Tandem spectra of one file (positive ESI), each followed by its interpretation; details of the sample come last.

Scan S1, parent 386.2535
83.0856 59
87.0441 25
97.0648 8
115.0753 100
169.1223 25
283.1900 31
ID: Likely formula C20H32O6 ([M+NH4]+, ion C20H36NO6+). Class: Fatty Acyls. It comes off at 5.8 min.
Peaks:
  m/z 283.1900 C16H27O4+
  m/z 169.1223 C10H17O2+
  m/z 115.0753 C6H11O2+
  m/z 97.0648 C6H9O+
  m/z 87.0441 C4H7O2+
  m/z 83.0856 C6H11+

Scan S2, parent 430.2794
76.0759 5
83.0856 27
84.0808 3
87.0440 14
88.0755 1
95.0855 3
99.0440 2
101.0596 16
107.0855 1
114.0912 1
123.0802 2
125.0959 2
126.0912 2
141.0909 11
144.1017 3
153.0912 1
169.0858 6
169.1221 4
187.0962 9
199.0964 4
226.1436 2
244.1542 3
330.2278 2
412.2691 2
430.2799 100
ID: The ion is C22H40NO7+. It comes off at 3.4 min.
Peaks:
  m/z 430.2799 C22H40NO7+ precursor
  m/z 412.2691 C22H38NO6+
  m/z 330.2278 C17H32NO5+
  m/z 244.1542 C12H22NO4+
  m/z 226.1436 C12H20NO3+
  m/z 199.0964 C10H15O4+
  m/z 187.0962 C9H15O4+
  m/z 169.1221 C10H17O2+
  m/z 169.0858 C9H13O3+
  m/z 153.0912 C9H13O2+
  m/z 144.1017 C7H14NO2+
  m/z 141.0909 C8H13O2+
  m/z 126.0912 C7H12NO+
  m/z 125.0959 C8H13O+
  m/z 123.0802 C8H11O+
  m/z 114.0912 C6H12NO+
  m/z 107.0855 C8H11+
  m/z 101.0596 C5H9O2+
  m/z 99.0440 C5H7O2+
  m/z 95.0855 C7H11+
  m/z 88.0755 C4H10NO+
  m/z 87.0440 C4H7O2+
  m/z 84.0808 C5H10N+
  m/z 83.0856 C6H11+
  m/z 76.0759 C3H10NO+

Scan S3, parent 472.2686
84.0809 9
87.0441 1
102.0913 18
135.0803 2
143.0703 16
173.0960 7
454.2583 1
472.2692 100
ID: The ion is C27H38NO6+. Class: Benzene and substituted derivatives. It comes off at 3.6 min.
Peaks:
  m/z 472.2692 C27H38NO6+ precursor
  m/z 454.2583 C27H36NO5+
  m/z 173.0960 C12H13O+
  m/z 143.0703 C7H11O3+
  m/z 135.0803 C9H11O+
  m/z 102.0913 C5H12NO+
  m/z 87.0441 C4H7O2+
  m/z 84.0809 C5H10N+

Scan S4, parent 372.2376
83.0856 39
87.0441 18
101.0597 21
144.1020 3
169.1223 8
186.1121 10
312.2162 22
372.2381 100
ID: Best ion formula, uncertain: C19H34NO6+. It comes off at 3.3 min.
Peaks:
  m/z 372.2381 C19H34NO6+ precursor
  m/z 312.2162 C17H30NO4+
  m/z 186.1121 C9H16NO3+
  m/z 169.1223 C10H17O2+
  m/z 144.1020 C7H14NO2+
  m/z 101.0597 C5H9O2+
  m/z 87.0441 C4H7O2+
  m/z 83.0856 C6H11+

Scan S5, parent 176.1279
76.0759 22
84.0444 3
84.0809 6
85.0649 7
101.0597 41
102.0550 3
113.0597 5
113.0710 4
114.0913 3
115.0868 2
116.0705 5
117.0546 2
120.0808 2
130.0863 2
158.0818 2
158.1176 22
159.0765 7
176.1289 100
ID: Likely formula C8H17NO3 ([M+H]+, ion C8H18NO3+). It comes off at 0.4 min.
Peaks:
  m/z 176.1289 C8H18NO3+ precursor
  m/z 158.1176 C8H16NO2+
  m/z 130.0863 C6H12NO2+
  m/z 117.0546 C5H9O3+
  m/z 116.0705 C5H10NO2+
  m/z 114.0913 C6H12NO+
  m/z 113.0597 C6H9O2+
  m/z 102.0550 C4H8NO2+
  m/z 101.0597 C5H9O2+
  m/z 85.0649 C5H9O+
  m/z 84.0809 C5H10N+
  m/z 84.0444 C4H6NO+
  m/z 76.0759 C3H10NO+

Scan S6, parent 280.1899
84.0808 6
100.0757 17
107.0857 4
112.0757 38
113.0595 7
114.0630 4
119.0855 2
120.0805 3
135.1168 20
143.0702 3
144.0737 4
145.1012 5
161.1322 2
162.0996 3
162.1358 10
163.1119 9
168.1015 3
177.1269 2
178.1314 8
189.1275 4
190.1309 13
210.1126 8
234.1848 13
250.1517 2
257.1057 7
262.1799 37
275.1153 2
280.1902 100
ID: The ion is C16H26NO3+. It comes off at 3.4 min.
Peaks:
  m/z 280.1902 C16H26NO3+ precursor
  m/z 262.1799 C16H24NO2+
  m/z 234.1848 C15H24NO+
  m/z 210.1126 C11H16NO3+
  m/z 189.1275 C13H17O+
  m/z 177.1269 C12H17O+
  m/z 168.1015 C9H14NO2+
  m/z 163.1119 C11H15O+
  m/z 161.1322 C12H17+
  m/z 145.1012 C11H13+
  m/z 143.0702 C7H11O3+
  m/z 135.1168 C10H15+
  m/z 120.0805 C8H10N+
  m/z 119.0855 C9H11+
  m/z 113.0595 C6H9O2+
  m/z 112.0757 C6H10NO+
  m/z 107.0857 C8H11+
  m/z 100.0757 C5H10NO+
  m/z 84.0808 C5H10N+

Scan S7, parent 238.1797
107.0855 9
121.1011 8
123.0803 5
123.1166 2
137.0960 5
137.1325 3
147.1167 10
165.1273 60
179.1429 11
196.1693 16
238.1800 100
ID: Likely formula C14H23NO2 ([M+H]+, ion C14H24NO2+). It comes off at 3.3 min.
Peaks:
  m/z 238.1800 C14H24NO2+ precursor
  m/z 196.1693 C12H22NO+
  m/z 179.1429 C12H19O+
  m/z 165.1273 C11H17O+
  m/z 147.1167 C11H15+
  m/z 137.1325 C10H17+
  m/z 137.0960 C9H13O+
  m/z 123.1166 C9H15+
  m/z 123.0803 C8H11O+
  m/z 121.1011 C9H13+
  m/z 107.0855 C8H11+

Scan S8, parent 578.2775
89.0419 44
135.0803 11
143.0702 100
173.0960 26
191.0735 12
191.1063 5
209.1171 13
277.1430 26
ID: Likely formula C30H40O8S ([M+NH4]+, ion C30H44NO8S+). Class: Benzene and substituted derivatives. It comes off at 5.3 min.
Ranked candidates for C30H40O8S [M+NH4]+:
  C=C(C)C(=O)OCC(O)COc1ccc(C(C)(C)c2ccc(OCC(O)COC(=O)C(C)(C)SC)cc2)cc1 (in silico) 12%
  none of these 88%
Peaks:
  m/z 277.1430 C16H21O4+
  m/z 209.1171 C12H17O3+
  m/z 191.1063 C12H15O2+
  m/z 191.0735 C8H15O3S+
  m/z 173.0960 C12H13O+
  m/z 143.0702 C7H11O3+
  m/z 135.0803 C9H11O+
  m/z 89.0419 C4H9S+

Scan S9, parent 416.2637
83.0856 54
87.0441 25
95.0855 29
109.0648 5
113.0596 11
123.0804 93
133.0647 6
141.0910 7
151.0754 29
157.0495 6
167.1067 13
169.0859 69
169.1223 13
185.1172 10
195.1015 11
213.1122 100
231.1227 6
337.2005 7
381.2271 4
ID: Likely formula C21H34O7 ([M+NH4]+, ion C21H38NO7+). It comes off at 5.0 min.
Peaks:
  m/z 381.2271 C21H33O6+
  m/z 337.2005 C19H29O5+
  m/z 231.1227 C11H19O5+
  m/z 213.1122 C11H17O4+
  m/z 195.1015 C11H15O3+
  m/z 185.1172 C10H17O3+
  m/z 169.1223 C10H17O2+
  m/z 169.0859 C9H13O3+
  m/z 167.1067 C10H15O2+
  m/z 157.0495 C7H9O4+
  m/z 151.0754 C9H11O2+
  m/z 141.0910 C8H13O2+
  m/z 133.0647 C9H9O+
  m/z 123.0804 C8H11O+
  m/z 113.0596 C6H9O2+
  m/z 109.0648 C7H9O+
  m/z 95.0855 C7H11+
  m/z 87.0441 C4H7O2+
  m/z 83.0856 C6H11+

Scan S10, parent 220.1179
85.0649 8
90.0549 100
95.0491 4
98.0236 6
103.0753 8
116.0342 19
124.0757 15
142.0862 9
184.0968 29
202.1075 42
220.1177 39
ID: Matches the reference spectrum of pantothenic acid. Formula C9H17NO5, ion [M+H]+, structure OC(=O)CCNC(=O)C(O)C(C)(C)CO. It comes off at 0.6 min.
Peaks:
  m/z 220.1177 C9H18NO5+ precursor
  m/z 202.1075 C9H16NO4+
  m/z 184.0968 C9H14NO3+
  m/z 142.0862 C7H12NO2+
  m/z 124.0757 C7H10NO+
  m/z 116.0342 C4H6NO3+
  m/z 103.0753 C5H11O2+
  m/z 98.0236 C4H4NO2+
  m/z 95.0491 C6H7O+
  m/z 90.0549 C3H8NO2+
  m/z 85.0649 C5H9O+

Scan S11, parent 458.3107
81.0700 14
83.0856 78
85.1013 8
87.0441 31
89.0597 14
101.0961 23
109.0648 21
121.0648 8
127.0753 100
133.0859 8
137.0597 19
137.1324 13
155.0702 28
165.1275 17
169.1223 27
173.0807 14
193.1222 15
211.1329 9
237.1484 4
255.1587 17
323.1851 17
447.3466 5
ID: Likely formula C24H40O7 ([M+NH4]+, ion C24H44NO7+). It comes off at 5.4 min.
Peaks:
  m/z 255.1587 C14H23O4+
  m/z 237.1484 C14H21O3+
  m/z 211.1329 C12H19O3+
  m/z 193.1222 C12H17O2+
  m/z 173.0807 C8H13O4+
  m/z 169.1223 C10H17O2+
  m/z 165.1275 C11H17O+
  m/z 155.0702 C8H11O3+
  m/z 137.1324 C10H17+
  m/z 137.0597 C8H9O2+
  m/z 127.0753 C7H11O2+
  m/z 121.0648 C8H9O+
  m/z 109.0648 C7H9O+
  m/z 101.0961 C6H13O+
  m/z 87.0441 C4H7O2+
  m/z 85.1013 C6H13+
  m/z 83.0856 C6H11+
  m/z 81.0700 C6H9+

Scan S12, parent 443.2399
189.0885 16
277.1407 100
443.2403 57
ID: The ion is C24H36NaO6+. Class: Prenol lipids. It comes off at 5.8 min.
Peaks:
  m/z 443.2403 C24H36NaO6+ precursor
  m/z 277.1407 C14H22NaO4+
  m/z 189.0885 C10H14NaO2+

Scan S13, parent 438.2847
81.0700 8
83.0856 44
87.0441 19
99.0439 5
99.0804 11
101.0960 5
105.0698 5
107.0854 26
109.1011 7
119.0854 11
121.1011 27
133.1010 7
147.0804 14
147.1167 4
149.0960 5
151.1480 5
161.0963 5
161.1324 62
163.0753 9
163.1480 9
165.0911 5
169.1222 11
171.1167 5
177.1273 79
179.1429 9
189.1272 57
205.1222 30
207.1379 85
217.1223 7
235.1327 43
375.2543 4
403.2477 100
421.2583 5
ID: Likely formula C24H36O6 ([M+NH4]+, ion C24H40NO6+). It comes off at 5.8 min.
Peaks:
  m/z 421.2583 C24H37O6+
  m/z 403.2477 C24H35O5+
  m/z 375.2543 C23H35O4+
  m/z 235.1327 C14H19O3+
  m/z 217.1223 C14H17O2+
  m/z 207.1379 C13H19O2+
  m/z 205.1222 C13H17O2+
  m/z 189.1272 C13H17O+
  m/z 179.1429 C12H19O+
  m/z 177.1273 C12H17O+
  m/z 171.1167 C13H15+
  m/z 169.1222 C10H17O2+
  m/z 165.0911 C10H13O2+
  m/z 163.1480 C12H19+
  m/z 163.0753 C10H11O2+
  m/z 161.1324 C12H17+
  m/z 161.0963 C11H13O+
  m/z 151.1480 C11H19+
  m/z 149.0960 C10H13O+
  m/z 147.1167 C11H15+
  m/z 147.0804 C10H11O+
  m/z 133.1010 C10H13+
  m/z 121.1011 C9H13+
  m/z 119.0854 C9H11+
  m/z 109.1011 C8H13+
  m/z 107.0854 C8H11+
  m/z 105.0698 C8H9+
  m/z 101.0960 C6H13O+
  m/z 99.0804 C6H11O+
  m/z 99.0439 C5H7O2+
  m/z 87.0441 C4H7O2+
  m/z 83.0856 C6H11+
  m/z 81.0700 C6H9+

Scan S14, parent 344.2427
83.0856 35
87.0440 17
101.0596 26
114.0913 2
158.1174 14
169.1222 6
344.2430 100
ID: The ion is C18H34NO5+. It comes off at 3.2 min.
Peaks:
  m/z 344.2430 C18H34NO5+ precursor
  m/z 169.1222 C10H17O2+
  m/z 158.1174 C8H16NO2+
  m/z 114.0913 C6H12NO+
  m/z 101.0596 C5H9O2+
  m/z 87.0440 C4H7O2+
  m/z 83.0856 C6H11+

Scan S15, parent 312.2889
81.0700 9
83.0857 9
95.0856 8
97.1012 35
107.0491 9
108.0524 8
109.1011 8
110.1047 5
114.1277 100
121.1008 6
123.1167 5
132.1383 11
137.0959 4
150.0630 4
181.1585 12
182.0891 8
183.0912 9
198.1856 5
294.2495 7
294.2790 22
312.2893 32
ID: The ion is C19H38NO2+. It comes off at 5.6 min.
Peaks:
  m/z 312.2893 C19H38NO2+ precursor
  m/z 294.2790 C19H36NO+
  m/z 198.1856 C12H24NO+
  m/z 181.1585 C12H21O+
  m/z 137.0959 C9H13O+
  m/z 132.1383 C7H18NO+
  m/z 123.1167 C9H15+
  m/z 121.1008 C9H13+
  m/z 114.1277 C7H16N+
  m/z 109.1011 C8H13+
  m/z 107.0491 C7H7O+
  m/z 97.1012 C7H13+
  m/z 95.0856 C7H11+
  m/z 83.0857 C6H11+
  m/z 81.0700 C6H9+

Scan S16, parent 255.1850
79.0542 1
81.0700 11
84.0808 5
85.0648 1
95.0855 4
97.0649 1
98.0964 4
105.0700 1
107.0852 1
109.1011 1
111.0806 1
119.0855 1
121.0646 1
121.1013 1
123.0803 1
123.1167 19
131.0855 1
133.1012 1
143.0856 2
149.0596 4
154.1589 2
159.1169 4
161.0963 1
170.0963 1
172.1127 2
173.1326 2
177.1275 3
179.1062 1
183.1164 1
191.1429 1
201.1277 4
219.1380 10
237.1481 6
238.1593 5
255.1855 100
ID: The ion is C17H23N2+. It comes off at 2.9 min.
Peaks:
  m/z 255.1855 C17H23N2+ precursor
  m/z 238.1593 C17H20N+
  m/z 183.1164 C14H15+
  m/z 173.1326 C13H17+
  m/z 172.1127 C12H14N+
  m/z 170.0963 C12H12N+
  m/z 159.1169 C12H15+
  m/z 143.0856 C11H11+
  m/z 133.1012 C10H13+
  m/z 131.0855 C10H11+
  m/z 123.1167 C9H15+
  m/z 121.1013 C9H13+
  m/z 119.0855 C9H11+
  m/z 109.1011 C8H13+
  m/z 107.0852 C8H11+
  m/z 105.0700 C8H9+
  m/z 98.0964 C6H12N+
  m/z 95.0855 C7H11+
  m/z 84.0808 C5H10N+
  m/z 81.0700 C6H9+
  m/z 79.0542 C6H7+

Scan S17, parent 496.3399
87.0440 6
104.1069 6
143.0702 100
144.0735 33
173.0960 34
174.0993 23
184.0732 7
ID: The ion is C24H51NO7P+. It comes off at 5.0 min.
Peaks:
  m/z 184.0732 C5H15NO4P+
  m/z 173.0960 C12H13O+
  m/z 143.0702 C7H11O3+
  m/z 104.1069 C5H14NO+
  m/z 87.0440 C4H7O2+

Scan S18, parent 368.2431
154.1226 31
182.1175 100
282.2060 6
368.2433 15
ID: The ion is C20H34NO5+. It comes off at 4.6 min.
Peaks:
  m/z 368.2433 C20H34NO5+ precursor
  m/z 282.2060 C16H28NO3+
  m/z 182.1175 C10H16NO2+
  m/z 154.1226 C9H16NO+

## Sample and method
Organism or sample type: Homo sapiens
Instrument: Q Exactive
Study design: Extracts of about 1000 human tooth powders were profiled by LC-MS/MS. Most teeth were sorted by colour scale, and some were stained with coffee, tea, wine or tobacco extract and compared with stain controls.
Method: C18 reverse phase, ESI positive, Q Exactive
Extract: methanol-water (1:1)
Clinical group: no disease reported
Material: tooth powder
Data set: phase2 1000 teeth
